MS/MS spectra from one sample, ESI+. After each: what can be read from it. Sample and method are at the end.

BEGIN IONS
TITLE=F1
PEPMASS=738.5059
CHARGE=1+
597.4875 100 C39H65O4+
596.4709 5
361.2744 12 C23H37O3+
330.2795 9 C22H36NO+
311.2584 67 C19H35O3+
237.2217 11 C16H29O+
219.2111 12 C16H27+
203.1799 13 C15H23+
184.0736 62 C5H15NO4P+
149.1324 7 C11H17+
135.1171 16 C10H15+
133.1013 10 C10H13+
121.1012 22 C9H13+
119.0856 10 C9H11+
111.0804 6 C7H11O+
109.1011 6 C8H13+
107.0855 7 C8H11+
105.0698 7 C8H9+
97.1011 7 C7H13+
95.0853 14 C7H11+
93.0698 8 C7H9+
91.0540 9 C7H7+
END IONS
Ion formula C41H73NO8P+; adduct and structure open. Class: Glycerophospholipids. (p = 1.00). Eluted at 17.9 min.

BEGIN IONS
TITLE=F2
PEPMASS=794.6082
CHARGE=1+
751.6278 8
750.7073 4
735.6957 11
734.7226 13
653.6913 100
653.0291 6
526.4094 9
508.4601 2
184.0724 67 C9H12O4+•
END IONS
Level 3: PC O-38:5 | C46H84NO7P | [M+H]+. Eluted at 21.8 min.

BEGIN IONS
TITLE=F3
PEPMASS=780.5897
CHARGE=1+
420.3248 43 C22H47NO4P+
361.2743 100 C23H37O3+
322.3473 24 C22H44N+
269.2269 9 C20H29+
203.1800 19 C15H23+
171.1172 5 C13H15+
161.1328 4 C12H17+
157.1015 6 C12H13+
147.1172 6 C11H15+
145.1015 5 C11H13+
135.1172 4 C10H15+
133.1015 11 C10H13+
131.0858 7 C10H11+
129.0549 10 C6H9O3+
121.1014 9 C9H13+
119.0857 14 C9H11+
117.0700 6 C9H9+
109.1013 4 C8H13+
107.0856 6 C8H11+
95.0855 8 C7H11+
93.0698 8 C7H9+
91.0542 10 C7H7+
END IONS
Ion formula C45H83NO7P+; adduct and structure open. Class: Glycerophospholipids. (p = 1.00). Eluted at 23.2 min.

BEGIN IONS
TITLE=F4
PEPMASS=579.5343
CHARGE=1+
579.5353 100 C37H71O4+ (precursor)
267.2686 8 C18H35O+
249.2581 2 C18H33+
239.2375 13 C16H31O+
221.2268 2 C16H29+
179.1794 1
165.1641 2 C12H21+
151.1484 3 C11H19+
139.1484 1
137.1328 7 C10H17+
125.1326 2 C9H17+
123.1170 14 C9H15+
111.1169 6 C8H15+
109.1013 22 C8H13+
97.1011 13 C7H13+
95.0854 30 C7H11+
END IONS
Ion formula C37H71O4+; adduct and structure open. (p = 1.00). Eluted at 24.3 min.

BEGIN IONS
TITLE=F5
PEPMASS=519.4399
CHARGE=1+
519.4419 100 C33H59O4+ (precursor)
283.2278 6 C17H31O3+
237.2219 16 C16H29O+
219.2112 12 C16H27+
209.1904 18 C14H25O+
191.1798 14 C14H23+
163.1485 5 C12H19+
153.1276 4 C10H17O+
149.1328 19 C11H17+
139.1121 5 C9H15O+
137.1329 9 C10H17+
135.1172 40 C10H15+
123.1170 19 C9H15+
121.1013 46 C9H13+
111.1169 11 C8H15+
111.0806 9 C7H11O+
109.1013 36 C8H13+
107.0856 13 C8H11+
97.1011 21 C7H13+
97.0647 4 C6H9O+
95.0854 35 C7H11+
93.0698 12 C7H9+
END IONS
Ion formula C33H59O4+; adduct and structure open. (p = 0.96). Eluted at 26.2 min.

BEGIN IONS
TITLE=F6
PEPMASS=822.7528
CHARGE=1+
577.5195 46 C37H69O4+
551.5045 30 C35H67O4+
549.4881 100 C35H65O4+
523.4727 49 C33H63O4+
313.2747 3
265.2527 7 C18H33O+
239.2373 10 C16H31O+
237.2218 5 C16H29O+
211.2062 5 C14H27O+
151.1487 2
137.1328 4 C10H17+
135.1169 4 C10H15+
123.1170 7 C9H15+
121.1013 4 C9H13+
111.1168 4
109.1012 11 C8H13+
97.1010 6 C7H13+
95.0854 15 C7H11+
END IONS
[M+NH4]+ of TG 48:1, C51H96O6 (rule-based lipid annotation). Eluted at 27.7 min.

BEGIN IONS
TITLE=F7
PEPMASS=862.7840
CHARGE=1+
617.5521 4
603.5360 22 C39H71O4+
591.5364 44 C38H71O4+
589.5209 30 C38H69O4+
577.5200 22 C37H69O4+
575.5049 34 C37H67O4+
565.5202 6 C36H69O4+
563.5049 100 C36H67O4+
549.4892 9 C35H65O4+
339.2898 5 C21H39O3+
265.2532 14 C18H33O+
247.2420 4 C18H31+
237.2215 5 C16H29O+
149.1327 6 C11H17+
137.1327 5 C10H17+
135.1172 9 C10H15+
123.1171 9 C9H15+
121.1014 10 C9H13+
111.1170 6 C8H15+
109.1013 16 C8H13+
97.1011 8 C7H13+
95.0855 20 C7H11+
END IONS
Level 3: TG 51:2 | C54H100O6 | [M+NH4]+. Eluted at 27.9 min.

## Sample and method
Source: Homo sapiens
Mass spectrometer: LTQ Orbitrap Velos
Preparation in this study: Lipids extracted from cell monolayers by chloroform/methanol (MPLEx); lipid phase analysed by LC-MS/MS on an LTQ Orbitrap Velos, positive mode.
Material: hepatocarcinoma cell line cells
Time: 24 h
Method: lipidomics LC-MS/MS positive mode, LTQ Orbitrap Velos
Treatment: Ebola virus infection
Extract: chloroform/methanol lipid phase (MPLEx)
Study: Hepatocarcinoma cell line Lipidome response to Ebola (GNPS)
